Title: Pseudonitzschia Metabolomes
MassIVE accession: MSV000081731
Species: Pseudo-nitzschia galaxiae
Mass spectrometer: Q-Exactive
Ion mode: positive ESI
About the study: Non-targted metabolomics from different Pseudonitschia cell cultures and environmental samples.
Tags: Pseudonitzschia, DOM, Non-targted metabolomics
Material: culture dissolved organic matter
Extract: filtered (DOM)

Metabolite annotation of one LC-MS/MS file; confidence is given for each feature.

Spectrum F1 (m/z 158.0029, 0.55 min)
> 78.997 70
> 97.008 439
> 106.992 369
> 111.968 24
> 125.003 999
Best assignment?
No annotation.

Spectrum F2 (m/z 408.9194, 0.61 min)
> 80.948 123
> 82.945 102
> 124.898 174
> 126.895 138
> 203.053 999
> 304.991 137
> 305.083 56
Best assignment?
Unknown.

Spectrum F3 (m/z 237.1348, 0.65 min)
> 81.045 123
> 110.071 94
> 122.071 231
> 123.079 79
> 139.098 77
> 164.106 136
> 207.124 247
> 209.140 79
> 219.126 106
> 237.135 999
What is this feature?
Composition C11H17N4O2+; not identified further. (p = 0.98).
Assigned peaks: 81.045 = C4H5N2+ | 110.071 = C5H8N3+ | 122.071 = C6H8N3+ | 123.079 = C6H9N3+• | 139.098 = C6H11N4+ | 164.106 = C8H12N4+• | 207.124 = C10H15N4O+ | 209.140 = C10H17N4O+ | 237.135 = precursor

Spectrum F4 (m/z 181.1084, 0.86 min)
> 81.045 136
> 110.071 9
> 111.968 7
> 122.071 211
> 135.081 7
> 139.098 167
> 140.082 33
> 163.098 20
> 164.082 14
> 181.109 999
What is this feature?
Composition C8H13N4O+; not identified further. Likely class: Diazines. (p = 1.00).
Assigned peaks: 81.045 = C4H5N2+ | 110.071 = C5H8N3+ | 122.071 = C6H8N3+ | 139.098 = C6H11N4+ | 140.082 = C6H10N3O+ | 163.098 = C8H11N4+ | 164.082 = C8H10N3O+ | 181.109 = precursor

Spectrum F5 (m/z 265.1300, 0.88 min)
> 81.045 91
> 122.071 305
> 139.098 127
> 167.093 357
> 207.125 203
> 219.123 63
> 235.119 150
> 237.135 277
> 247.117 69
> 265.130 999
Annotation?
Tentative composition C12H17N4O3+. (p = 0.61).
Assigned peaks: 81.045 = C4H5N2+ | 122.071 = C6H8N3+ | 139.098 = C6H11N4+ | 167.093 = C7H11N4O+ | 207.125 = C10H15N4O+ | 219.123 = C11H15N4O+ | 235.119 = C11H15N4O2+ | 237.135 = C11H17N4O2+ | 265.130 = precursor

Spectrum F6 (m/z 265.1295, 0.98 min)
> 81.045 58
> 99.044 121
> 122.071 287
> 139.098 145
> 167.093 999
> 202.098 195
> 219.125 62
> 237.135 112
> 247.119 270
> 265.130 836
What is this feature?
C12H17N4O3+; most likely C12H16N4O3 as [M+H]+. No structure assigned. (p = 0.76).
Assigned peaks: 81.045 = C4H5N2+ | 99.044 = C5H7O2+ | 122.071 = C6H8N3+ | 139.098 = C6H11N4+ | 167.093 = C7H11N4O+ | 202.098 = C11H12N3O+ | 219.125 = C11H15N4O+ | 237.135 = C11H17N4O2+ | 247.119 = C12H15N4O2+ | 265.130 = precursor

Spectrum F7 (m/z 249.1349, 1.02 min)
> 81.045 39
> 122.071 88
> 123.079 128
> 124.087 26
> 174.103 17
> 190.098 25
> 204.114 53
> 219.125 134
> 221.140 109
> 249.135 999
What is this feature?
Tentative composition C12H17N4O2+. (p = 0.78).
Assigned peaks: 81.045 = C4H5N2+ | 122.071 = C6H8N3+ | 123.079 = C6H9N3+• | 124.087 = C6H10N3+ | 174.103 = C10H12N3+ | 190.098 = C10H12N3O+ | 204.114 = C11H14N3O+ | 219.125 = C11H15N4O+ | 249.135 = precursor

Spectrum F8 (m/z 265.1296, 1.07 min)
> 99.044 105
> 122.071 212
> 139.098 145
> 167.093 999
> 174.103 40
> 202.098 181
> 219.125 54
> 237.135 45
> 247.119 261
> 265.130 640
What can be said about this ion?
C12H17N4O3+; most likely C12H16N4O3 as [M+H]+. No structure assigned. (p = 0.76).
Assigned peaks: 99.044 = C5H7O2+ | 122.071 = C6H8N3+ | 139.098 = C6H11N4+ | 167.093 = C7H11N4O+ | 174.103 = C10H12N3+ | 202.098 = C11H12N3O+ | 219.125 = C11H15N4O+ | 237.135 = C11H17N4O2+ | 247.119 = C12H15N4O2+ | 265.130 = precursor

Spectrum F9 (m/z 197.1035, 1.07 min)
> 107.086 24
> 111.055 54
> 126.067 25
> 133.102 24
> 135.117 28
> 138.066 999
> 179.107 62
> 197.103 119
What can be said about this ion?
C8H13N4O2+; most likely C8H12N4O2 as [M+H]+. No structure assigned. Likely class: Carboxylic acids and derivatives. (p = 0.94).
Assigned peaks: 111.055 = C5H7N2O+ | 138.066 = C6H8N3O+ | 197.103 = precursor

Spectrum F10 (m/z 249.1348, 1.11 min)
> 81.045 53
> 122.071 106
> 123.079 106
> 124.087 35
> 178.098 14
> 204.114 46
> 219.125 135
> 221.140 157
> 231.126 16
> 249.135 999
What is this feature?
C12H17N4O2+; most likely C12H16N4O2 as [M+H]+. No structure assigned. Likely class: Diazines. (p = 0.83).
Possible structures for C12H16N4O2 [M+H]+ (probability): CC(=CC=CO)N(C=O)Cc1cnc(C)nc1N (in silico): 13% | none of these: 87%
Assigned peaks: 81.045 = C4H5N2+ | 122.071 = C6H8N3+ | 123.079 = C6H9N3+• | 124.087 = C6H10N3+ | 178.098 = C9H12N3O+ | 204.114 = C11H14N3O+ | 219.125 = C11H15N4O+ | 249.135 = precursor

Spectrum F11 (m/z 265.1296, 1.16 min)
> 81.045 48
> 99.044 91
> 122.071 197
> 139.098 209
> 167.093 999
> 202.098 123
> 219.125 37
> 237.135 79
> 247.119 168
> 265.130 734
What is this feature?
C12H17N4O3+; most likely C12H16N4O3 as [M+H]+. No structure assigned. (p = 0.76).
Assigned peaks: 81.045 = C4H5N2+ | 99.044 = C5H7O2+ | 122.071 = C6H8N3+ | 139.098 = C6H11N4+ | 167.093 = C7H11N4O+ | 202.098 = C11H12N3O+ | 237.135 = C11H17N4O2+ | 247.119 = C12H15N4O2+ | 265.130 = precursor

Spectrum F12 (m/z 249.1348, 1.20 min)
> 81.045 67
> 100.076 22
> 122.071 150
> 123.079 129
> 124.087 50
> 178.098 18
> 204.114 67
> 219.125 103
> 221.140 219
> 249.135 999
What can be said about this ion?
C12H17N4O2+; most likely C12H16N4O2 as [M+H]+. No structure assigned. Likely class: Diazines. (p = 0.85).
Possible structures for C12H16N4O2 [M+H]+ (probability): CC(=CC=CO)N(C=O)Cc1cnc(C)nc1N (in silico): 13% | none of these: 87%
Assigned peaks: 81.045 = C4H5N2+ | 100.076 = C5H10NO+ | 122.071 = C6H8N3+ | 123.079 = C6H9N3+• | 124.087 = C6H10N3+ | 178.098 = C9H12N3O+ | 204.114 = C11H14N3O+ | 219.125 = C11H15N4O+ | 249.135 = precursor
